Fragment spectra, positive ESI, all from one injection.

{"spectrum": 1, "precursor_mz": 243.1376, "precursor_charge": "1+", "msms": [[143.085, 25, "C11H11+"], [145.101, 10, "C11H13+"], [155.085, 9, "C12H11+"], [156.093, 9, "C12H12+•"], [157.101, 24, "C12H13+"], [169.101, 15, "C13H13+"], [171.117, 27, "C13H15+"], [173.132, 10, "C13H17+"], [182.109, 12, "C14H14+•"], [183.116, 12, "C14H15+"], [197.132, 50, "C15H17+"], [199.111, 10, "C14H15O+"], [199.148, 28, "C15H19+"], [201.091, 9, "C13H13O2+"], [201.127, 13, "C14H17O+"], [215.143, 14, "C15H19O+"], [225.127, 31, "C16H17O+"], [243.138, 100, "C16H19O2+ precursor"]]}
The ion is C16H19O2+. (p = 1.00). It comes off at 7.4 min.

{"spectrum": 2, "precursor_mz": 533.3456, "precursor_charge": "1+", "msms": [[81.070, 32, "C6H9+"], [95.085, 52, "C7H11+"], [105.070, 25, "C8H9+"], [109.101, 41, "C8H13+"], [123.117, 27], [145.101, 22, "C11H13+"], [147.117, 24, "C11H15+"], [151.148, 25, "C11H19+"], [163.148, 22, "C12H19+"], [171.116, 22, "C13H15+"], [177.164, 100, "C13H21+"], [203.179, 28, "C15H23+"], [217.122, 43, "C14H17O2+"], [243.138, 35, "C16H19O2+"], [325.289, 43, "C24H37+"], [367.299, 96, "C26H39O+"], [395.294, 98, "C27H39O2+"], [413.304, 27, "C27H41O3+"]]}
C31H49O7+; most likely C31H48O7 as [M+H]+. No structure assigned. (p = 0.95). It comes off at 7.4 min.

{"spectrum": 3, "precursor_mz": 427.3199, "precursor_charge": "1+", "msms": [[81.070, 33, "C6H9+"], [83.086, 21], [95.085, 50, "C7H11+"], [105.070, 100, "C8H9+"], [107.085, 18, "C8H11+"], [109.101, 38, "C8H13+"], [119.085, 31, "C9H11+"], [121.101, 19], [123.117, 24], [145.101, 27, "C11H13+"], [147.117, 31, "C11H15+"], [151.148, 23], [159.117, 23, "C12H15+"], [161.132, 18, "C12H17+"], [173.132, 24, "C13H17+"], [177.163, 39], [325.288, 99], [367.299, 26, "C26H39O+"]]}
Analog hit: 3-O-acetyl-11-hydroxy-beta-boswellic acid | CC(=O)OC1CCC2(C)C(CCC3(C)C2C(O)C=C2C4C(C)C(C)CCC4(C)CCC23C)C1(C)C(=O)O | [M+H-H2O]+ | delta -70.0419 | -C4H6O. Ion formula C28H43O3+. The scaffold is a hypothesis. It comes off at 7.4 min.

{"spectrum": 4, "precursor_mz": 436.3200, "precursor_charge": "1+", "msms": [[95.085, 21, "C7H11+"], [109.101, 17, "C8H13+"], [119.085, 13, "C9H11+"], [133.101, 19], [145.101, 19, "C11H13+"], [147.117, 50, "C11H15+"], [152.070, 31, "C8H10NO2+"], [159.117, 22, "C12H15+"], [161.132, 23, "C12H17+"], [163.148, 12, "C12H19+"], [166.086, 56, "C9H12NO2+"], [173.132, 16, "C13H17+"], [187.148, 14, "C14H19+"], [192.102, 32, "C11H14NO2+"], [201.163, 14, "C15H21+"], [271.242, 100, "C20H31+"], [297.257, 22, "C22H33+"], [436.322, 81, "C29H42NO2+ precursor"]]}
Ion formula probably C29H42NO2+. This ion alone may not settle the call. (p = 0.80). It comes off at 7.5 min.

{"spectrum": 5, "precursor_mz": 387.2890, "precursor_charge": "1+", "msms": [[81.070, 40, "C6H9+"], [95.085, 79, "C7H11+"], [107.085, 41, "C8H11+"], [109.101, 59, "C8H13+"], [119.085, 48, "C9H11+"], [121.101, 46], [123.117, 41], [133.101, 39], [135.117, 33], [147.116, 38, "C11H15+"], [149.132, 26, "C11H17+"], [161.132, 34, "C12H17+"], [163.148, 28, "C12H19+"], [177.164, 70, "C13H21+"], [203.179, 36, "C15H23+"], [217.195, 37, "C16H25+"], [369.278, 61, "C25H37O2+"], [387.288, 100, "C25H39O3+ precursor"]]}
The ion is C25H39O3+. (p = 1.00). It comes off at 7.5 min.

{"spectrum": 6, "precursor_mz": 361.2729, "precursor_charge": "1+", "msms": [[81.070, 33, "C6H9+"], [83.086, 22, "C6H11+"], [95.085, 58, "C7H11+"], [107.085, 26, "C8H11+"], [109.101, 46, "C8H13+"], [121.101, 31], [123.117, 25], [133.101, 21], [135.117, 24], [147.117, 18, "C11H15+"], [149.132, 22, "C11H17+"], [155.070, 43, "C8H11O3+"], [163.148, 31, "C12H19+"], [177.164, 63, "C13H21+"], [189.164, 26, "C14H21+"], [203.179, 22, "C15H23+"], [205.195, 27, "C15H25+"], [361.273, 100, "C23H37O3+ precursor"]]}
The ion is C23H37O3+. (p = 1.00). It comes off at 7.5 min.

{"spectrum": 7, "precursor_mz": 391.3204, "precursor_charge": "1+", "msms": [[81.070, 54, "C6H9+"], [95.085, 100, "C7H11+"], [107.085, 39, "C8H11+"], [109.101, 81, "C8H13+"], [111.080, 54, "C7H11O+"], [121.101, 49], [123.117, 56], [133.101, 33], [135.117, 39], [137.132, 35, "C10H17+"], [149.132, 40, "C11H17+"], [151.148, 36, "C11H19+"], [163.148, 36, "C12H19+"], [177.164, 38, "C13H21+"], [205.195, 35, "C15H25+"], [355.299, 39, "C25H39O+"], [373.310, 43, "C25H41O2+"], [391.321, 77, "C25H43O3+ precursor"]]}
The ion is C25H43O3+. (p = 0.99). It comes off at 7.5 min.

{"spectrum": 8, "precursor_mz": 502.3521, "precursor_charge": "1+", "msms": [[81.070, 13, "C6H9+"], [83.086, 9, "C6H11+"], [95.085, 26, "C7H11+"], [109.101, 20, "C8H13+"], [123.117, 12], [180.065, 9, "C9H10NO3+"], [182.081, 10, "C9H12NO3+"], [205.195, 9, "C15H25+"], [232.097, 10, "C13H14NO3+"], [274.143, 10, "C16H20NO3+"], [288.159, 9, "C17H22NO3+"], [300.159, 15, "C18H22NO3+"], [302.175, 15, "C18H24NO3+"], [314.174, 17, "C19H24NO3+"], [406.310, 10, "C28H40NO+"], [452.315, 100, "C29H42NO3+"], [484.342, 30, "C30H46NO4+"], [502.354, 44, "C30H48NO5+ precursor"]]}
The ion is C30H48NO5+. (p = 1.00). It comes off at 7.5 min.

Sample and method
Source given for the study: environmental samples
Instrument: Q Exactive
Study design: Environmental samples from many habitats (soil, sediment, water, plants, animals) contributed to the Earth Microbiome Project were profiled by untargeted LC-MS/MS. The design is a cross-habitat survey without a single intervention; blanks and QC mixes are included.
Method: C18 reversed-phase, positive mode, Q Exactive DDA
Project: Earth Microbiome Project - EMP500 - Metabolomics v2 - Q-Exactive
